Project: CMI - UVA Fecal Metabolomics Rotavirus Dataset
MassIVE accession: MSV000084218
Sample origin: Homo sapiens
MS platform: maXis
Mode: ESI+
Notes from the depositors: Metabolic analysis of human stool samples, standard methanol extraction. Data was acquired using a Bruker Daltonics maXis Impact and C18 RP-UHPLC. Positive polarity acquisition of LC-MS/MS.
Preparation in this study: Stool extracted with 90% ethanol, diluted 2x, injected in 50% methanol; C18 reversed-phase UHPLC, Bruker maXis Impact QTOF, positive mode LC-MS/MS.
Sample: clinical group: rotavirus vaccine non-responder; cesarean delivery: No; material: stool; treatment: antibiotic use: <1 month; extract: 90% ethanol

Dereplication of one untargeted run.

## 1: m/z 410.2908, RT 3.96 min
strong (>30%): 85.028 [C4H5O2+] 410.290 [precursor]
medium (5-30%): 79.053 91.054 [C7H7+] 105.069 [C8H9+] 119.085 [C9H11+] 144.103 [C7H14NO2+] 145.049 [C6H9O4+] 157.100 355.266
weak (<5%): 81.072 93.068 145.106 408.247
Interpretation: Fragments are those of a acylcarnitine. Mass fits CAR 16:3;O, C23H39NO5, as [M+H]+.

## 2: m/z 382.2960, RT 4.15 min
strong (>30%): 85.028 [C4H5O2+] 382.297 [precursor]
medium (5-30%): 109.101 [C8H13+] 123.117 [C9H15+]
weak (<5%): 81.070 [C6H9+] 83.085 [C6H11+] 97.101 [C7H13+] 121.102 [C9H13+] 144.103 [C7H14NO2+] 153.128 [C10H17O+] 203.181 241.145 255.162 267.159 [C15H23O4+ loss of C7H17N]
Interpretation: Composition C22H40NO4+; not identified further. (p = 1.00)

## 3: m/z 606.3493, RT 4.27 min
strong (>30%): 125.096 [C8H13O+] 213.112 [C11H17O4+] 227.129 [C12H19O4+] 383.209 397.225 401.219 415.234 [C21H35O8+ loss of C8H17NO4] 553.307 571.313 [C29H47O11+ loss of H2O + NH3]
medium (5-30%): 83.085 [C6H11+] 97.101 [C7H13+] 171.102 [C9H15O3+] 402.226 [C20H34O8+•] 603.381
Interpretation: Composition C29H52NO12+; not identified further. Class: Glycerolipids. (p = 0.98)

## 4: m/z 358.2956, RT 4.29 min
strong (>30%): 85.028 [C4H5O2+] 163.076 [C10H11O2+ loss of C10H29NO2] 358.297 [precursor]
medium (5-30%): 105.034 [C7H5O+] 299.223
weak (<5%): 105.076 109.101 [C8H13+] 121.103 125.098 133.101 [C10H13+] 137.098 295.232 300.225 356.281
Interpretation: Composition C20H40NO4+; not identified further. Class: Fatty Acyls. (p = 1.00)

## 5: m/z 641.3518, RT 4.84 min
strong (>30%): 149.060 [C9H9O2+] 227.128 397.230 [C24H30FN2O2+] 453.251 [C25H33N4O4+ loss of C13H13F] 623.342 [C38H44FN4O3+ loss of H2O]
medium (5-30%): 125.096 [C8H13O+] 131.087 [C7H12FO+] 145.102 [C8H14FO+] 157.103 [C9H14FO+] 163.111 [C11H15O+] 165.090 [C10H13O2+] 228.136 [C7H19FN3O4+] 415.235 [C22H31N4O4+] 454.254
Interpretation: Formula only (level 4): C38H45FN4O4, [M+H]+.

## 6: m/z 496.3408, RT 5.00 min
strong (>30%): 184.074 [C5H15NO4P+]
medium (5-30%): 86.096 [C5H12N+] 125.000 [C2H6O4P+] 185.076 496.340 [precursor]
Interpretation: Composition C24H51NO7P+; not identified further. Class: Glycerophospholipids. (p = 0.99)

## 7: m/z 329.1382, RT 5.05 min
strong (>30%): 149.060 [C9H9O2+ loss of C10H12O3]
medium (5-30%): 105.032 106.037 119.049 [C8H7O+] 163.073
weak (<5%): 105.068 109.102 [C8H13+] 125.093 149.020 154.941 258.197 275.206
Interpretation: Likely formula C19H20O5 ([M+H]+, ion C19H21O5+). (p = 0.91)

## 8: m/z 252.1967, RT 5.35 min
strong (>30%): 150.128 [C10H16N+ loss of C5H10O2] 252.197 [precursor]
medium (5-30%): 80.049 [C5H6N+ loss of C10H20O2] 81.059 83.088 94.064 [C6H8N+ loss of C9H18O2] 95.085 [C7H11+ loss of C8H15NO2] 126.055 [C6H8NO2+ loss of C9H18] 136.113 [C9H14N+ loss of C6H12O2] 151.132 165.147 206.191 [C14H24N+ loss of CH2O2] 224.200 [C14H26NO+ loss of CO]
weak (<5%): 196.210
Interpretation: Composition C15H26NO2+; not identified further. (p = 0.98)

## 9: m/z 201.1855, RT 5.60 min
strong (>30%): 89.059 103.075 [C5H11O2+ loss of C7H14] 201.186 [precursor]
medium (5-30%): 75.043 83.048 83.084 85.103 95.085 [C7H11+ loss of C5H14O2] 97.064 [C6H9O+ loss of C6H16O] 97.100 117.092 [C6H13O2+ loss of C6H12] 163.131 163.148
weak (<5%): 131.108
Interpretation: Composition C12H25O2+; not identified further. (p = 1.00).
Structure candidates for C12H24O2 [M+H]+, most likely first: Dodecanoic acid, CCCCCCCCCCCC(=O)O: 26%; Methyl undecanoate, CCCCCCCCCCC(=O)OC: 16%; Decyl acetate, CCCCCCCCCCOC(C)=O: 5%; not listed: 53%

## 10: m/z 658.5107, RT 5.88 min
strong (>30%): 89.059 [C4H9O2+] 133.086 [C6H13O3+] 177.113 [C8H17O4+] 641.484 [C33H69O11+ loss of NH3] 658.511 [precursor]
medium (5-30%): 85.101 [C6H13+] 99.117 [C7H15+] 113.132 [C8H17+] 117.091 [C6H13O2+] 221.139 [C10H21O5+] 271.265 315.292 [C22H37N+•] 459.283 642.488
Interpretation: Composition C33H72NO11+; not identified further. Class: Organooxygen compounds. (p = 0.99)

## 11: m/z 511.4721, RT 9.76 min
strong (>30%): 247.244 265.253 [C18H33O+] 311.294 [C20H39O2+]
medium (5-30%): 83.085 [C6H11+] 93.070 [C7H9+] 95.085 [C7H11+] 97.102 109.101 [C8H13+] 111.116 [C8H15+] 125.134 135.117 [C10H15+] 149.134 151.148 [C11H19+] 312.298
Interpretation: Composition C32H63O4+; not identified further. Class: Fatty Acyls. (p = 0.94)
